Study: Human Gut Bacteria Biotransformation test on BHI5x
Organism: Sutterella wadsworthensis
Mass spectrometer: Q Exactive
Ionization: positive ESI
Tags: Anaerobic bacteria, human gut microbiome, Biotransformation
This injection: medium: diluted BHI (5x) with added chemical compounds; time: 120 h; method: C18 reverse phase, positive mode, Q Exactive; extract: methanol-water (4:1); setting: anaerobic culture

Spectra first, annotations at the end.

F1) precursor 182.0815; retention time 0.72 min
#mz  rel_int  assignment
136.076  1.00  C8H10NO+ (loss of CH2O2)
165.055  0.46  C9H9O3+ (loss of NH3)
123.044  0.32  C7H7O2+ (loss of C2H5NO)
119.049  0.20  C8H7O+ (loss of CH5NO2)
147.044  0.18  C9H7O2+ (loss of H2O + NH3)
91.054  0.06  C7H7+ (loss of C2H5NO3)
182.081  0.05  C9H12NO3+ (precursor)
F2) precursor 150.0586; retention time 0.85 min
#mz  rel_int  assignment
104.053  1.00  C4H10NS+ (loss of CH2O2)
56.050  0.88  C3H6N+ (loss of C2H6O2S)
133.032  0.80  C5H9O2S+ (loss of NH3)
102.055  0.29  C4H8NO2+ (loss of CH4S)
61.011  0.28  C2H5S+ (loss of C3H7NO2)
122.020  0.16
150.059  0.15  C5H12NO2S+ (precursor)
87.027  0.09  C4H7S+ (loss of CH5NO2)
132.004  0.08
105.935  0.08
74.060  0.07  C3H8NO+ (loss of C2H4OS)
86.097  0.07
55.935  0.06
99.004  0.05
123.946  0.04
113.964  0.04
74.024  0.04  C2H4NO2+ (loss of C3H8S)
90.948  0.03
72.938  0.03
F3) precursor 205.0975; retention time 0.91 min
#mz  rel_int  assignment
188.071  1.00  C11H10NO2+ (loss of NH3)
146.060  0.64  C9H8NO+ (loss of C2H5NO)
128.951  0.17
144.081  0.10  C10H10N+ (loss of CH3NO2)
159.092  0.07  C10H11N2+ (loss of CH2O2)
86.097  0.06
118.065  0.05  C8H8N+ (loss of C3H5NO2)
163.941  0.05
110.071  0.04
146.962  0.04
105.935  0.04
132.081  0.04  C9H10N+ (loss of C2H3NO2)
170.060  0.03  C11H8NO+ (loss of H2O + NH3)
F4) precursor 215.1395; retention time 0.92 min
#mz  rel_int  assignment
116.071  1.00  C5H10NO2+ (loss of C5H9NO)
72.081  0.50  C4H10N+ valine immonium
215.140  0.15  C10H19N2O3+ (precursor)
70.066  0.11  C4H8N+ pyrrolinium (proline/pyrrolidine immonium)
F5) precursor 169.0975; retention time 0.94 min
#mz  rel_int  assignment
169.097  1.00  C8H13N2O2+ (precursor)
70.066  0.45  C4H8N+ (loss of C4H5NO2)
109.065  0.14  C7H9O+ (loss of CH4N2O)
113.964  0.09
98.060  0.08  C5H8NO+ (loss of C3H5NO)
141.103  0.07  C7H13N2O+ (loss of CO)
123.081  0.06
81.070  0.04  C6H9+ (loss of C2H4N2O2)
127.980  0.04
128.020  0.04
111.044  0.04  C6H7O2+ (loss of C2H6N2)
151.087  0.03  C8H11N2O+ (loss of H2O)
72.045  0.03  C3H6NO+ (loss of C5H7NO)
125.108  0.02  C7H13N2+ (loss of CO2)
150.951  0.02
121.084  0.02
131.974  0.02
72.938  0.02
61.011  0.02
110.009  0.02
86.956  0.01
96.081  0.01
145.989  0.01
F6) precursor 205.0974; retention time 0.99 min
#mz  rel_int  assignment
188.071  1.00  C11H10NO2+ (loss of NH3)
146.060  0.65  C9H8NO+ (loss of C2H5NO)
144.081  0.10  C10H10N+ (loss of CH3NO2)
159.092  0.07  C10H11N2+ (loss of CH2O2)
163.941  0.06
118.065  0.06  C8H8N+ (loss of C3H5NO2)
128.951  0.05
170.061  0.04  C11H8NO+ (loss of H2O + NH3)
132.081  0.03  C9H10N+ (loss of C2H3NO2)
F7) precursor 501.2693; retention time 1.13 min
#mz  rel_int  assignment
203.103  1.00  C8H15N2O4+
157.134  0.61  C8H17N2O+
70.066  0.56  C4H8N+
86.097  0.31  C5H12N+
299.172  0.27  C13H23N4O4+
185.129  0.26  C9H17N2O2+
87.055  0.21  C3H7N2O+
317.147  0.21  C12H21N4O6+ (loss of C9H16N2O2)
283.093  0.15  C12H15N2O6+
241.082  0.13  C10H13N2O5+
300.120  0.12  C12H18N3O6+
299.135  0.09  C12H19N4O5+
212.103  0.08  C9H14N3O3+
129.102  0.07  C6H13N2O+
195.077  0.06  C9H11N2O3+
184.108  0.05  C8H14N3O2+
228.135  0.05  C10H18N3O3+
139.087  0.03
F8) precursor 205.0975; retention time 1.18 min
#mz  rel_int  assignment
188.071  1.00  C11H10NO2+ (loss of NH3)
146.060  0.66  C9H8NO+ (loss of C2H5NO)
144.081  0.11  C10H10N+ (loss of CH3NO2)
159.092  0.07  C10H11N2+ (loss of CH2O2)
118.065  0.06  C8H8N+ (loss of C3H5NO2)
163.940  0.05
132.081  0.04  C9H10N+ (loss of C2H3NO2)
170.060  0.04  C11H8NO+ (loss of H2O + NH3)
F9) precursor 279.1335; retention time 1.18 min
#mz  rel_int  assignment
116.071  1.00  C5H10NO2+ (loss of C9H9NO2)
136.076  0.98  C8H10NO+ tyrosine immonium
279.134  0.21  C14H19N2O4+ (precursor)
70.066  0.18  C4H8N+ pyrrolinium (proline/pyrrolidine immonium)
150.059  0.10
104.053  0.07
133.032  0.06
119.049  0.05  C8H7O+ (loss of C6H12N2O3)
86.060  0.04
120.081  0.04  C8H10N+ phenylalanine immonium
147.044  0.04  C9H7O2+ (loss of C5H12N2O2)
262.107  0.04  C14H16NO4+ (loss of NH3)
114.055  0.04  C5H8NO2+ (loss of C9H11NO2)
91.054  0.04  C7H7+ benzyl/tropylium
84.045  0.04  C4H6NO+ (loss of C10H13NO3)
86.097  0.03  C5H12N+ (loss of C9H7NO4)
F10) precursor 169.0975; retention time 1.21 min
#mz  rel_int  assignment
169.097  1.00  C8H13N2O2+ (precursor)
70.066  0.46  C4H8N+ (loss of C4H5NO2)
98.060  0.11  C5H8NO+ (loss of C3H5NO)
141.102  0.06  C7H13N2O+ (loss of CO)
109.065  0.04  C7H9O+ (loss of CH4N2O)
151.087  0.03  C8H11N2O+ (loss of H2O)
72.045  0.03  C3H6NO+ (loss of C5H7NO)
81.070  0.02
96.081  0.02
125.108  0.01
F11) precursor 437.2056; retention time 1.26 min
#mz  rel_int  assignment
203.103  1.00  C8H15N2O4+
156.077  0.85  C6H10N3O2+
110.071  0.84  C5H8N3+
70.066  0.71  C4H8N+
86.097  0.42  C5H12N+
136.076  0.22  C8H10NO+
207.113  0.09  C11H15N2O2+
84.081  0.08  C5H10N+
84.045  0.07  C4H6NO+
86.060  0.06  C4H8NO+
129.102  0.05  C6H13N2O+
171.077  0.05  C7H11N2O3+
269.161  0.04  C12H21N4O3+ (loss of C8H8O4)
148.061  0.04  C5H10NO4+
153.087  0.03
320.348  0.03
F12) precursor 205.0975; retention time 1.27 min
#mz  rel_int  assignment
188.071  1.00  C11H10NO2+ (loss of NH3)
146.060  0.63  C9H8NO+ (loss of C2H5NO)
144.081  0.10  C10H10N+ (loss of CH3NO2)
159.092  0.08  C10H11N2+ (loss of CH2O2)
118.065  0.06  C8H8N+ (loss of C3H5NO2)
132.081  0.04  C9H10N+ (loss of C2H3NO2)
163.940  0.03
170.060  0.03  C11H8NO+ (loss of H2O + NH3)

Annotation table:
F1 (182.0815): Putatively Tyrosine (C9H11NO3, [M+H]+): NC(Cc1ccc(O)cc1)C(=O)O
F2 (150.0586): Level 2: Methionine | C5H11NO2S | [M+H]+ | CSCCC(N)C(=O)O. Compound class: Organic acids and derivatives / Carboxylic acids and derivatives.
F3 (205.0975): [M+H]+, C11H12N2O2, NC(Cc1c[nH]c2ccccc12)C(=O)O, Tryptophan [level 2] Alternative with the same formula: O=C(O)CNCc1c[nH]c2ccccc12.
F4 (215.1395): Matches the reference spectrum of Valylproline. Formula C10H18N2O3, ion [M+H]+, structure NC(C(=O)N1CCCC1C(=O)O)C(C)C.
F5 (169.0975): Ion formula C8H13N2O2+; adduct and structure open.
F6 (205.0974): Putatively Tryptophan (C11H12N2O2, [M+H]+): NC(Cc1c[nH]c2ccccc12)C(=O)O The isomer O=C(O)CNCc1c[nH]c2ccccc12 fits about as well. (Organoheterocyclic compounds / Indoles and derivatives)
F7 (501.2693): Ion C21H37N6O8+, likely [M+H]+ of C21H36N6O8; structure open. Confidence 0.99.
Structure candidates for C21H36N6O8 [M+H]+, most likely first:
  CC(C)CC(NC(=O)C(C)N)C(=O)NC(CC(N)=O)C(=O)N1CCCC1C(=O)NC(CO)C(=O)O (in silico): 0.16
  CC(C)CC(NC(=O)C(C)N)C(=O)NC(CC(N)=O)C(=O)NC(CO)C(=O)N1CCCC1C(=O)O: 0.03
  something else: 0.81
F8 (205.0975): C11H12N2O2, seen as [M+H]+. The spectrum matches Tryptophan, NC(Cc1c[nH]c2ccccc12)C(=O)O (MSI level 2). The spectrum does not separate it from O=C(O)CNCc1c[nH]c2ccccc12.
F9 (279.1335): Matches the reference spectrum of tyrosyl-proline. Formula C14H18N2O4, ion [M+H]+, structure NC(Cc1ccc(O)cc1)C(=O)N1CCCC1C(=O)O.
F10 (169.0975): Ion formula C8H13N2O2+; adduct and structure open. Possibly formed in the source. Confidence 1.00.
F11 (437.2056): Ion C20H29N4O7+, likely [M+H]+ of C20H28N4O7; structure open. Class: Polypeptides. Confidence 0.94.
Structure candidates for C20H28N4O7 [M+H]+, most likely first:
  CC(N)C(=O)NC(Cc1ccc(O)cc1)C(=O)N1CCCC1C(=O)NC(CO)C(=O)O (in silico): 0.10
  something else: 0.90
F12 (205.0975): C11H12N2O2, seen as [M+H]+. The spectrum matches Tryptophan, NC(Cc1c[nH]c2ccccc12)C(=O)O (MSI level 2). The isomer O=C(O)CNCc1c[nH]c2ccccc12 fits about as well.
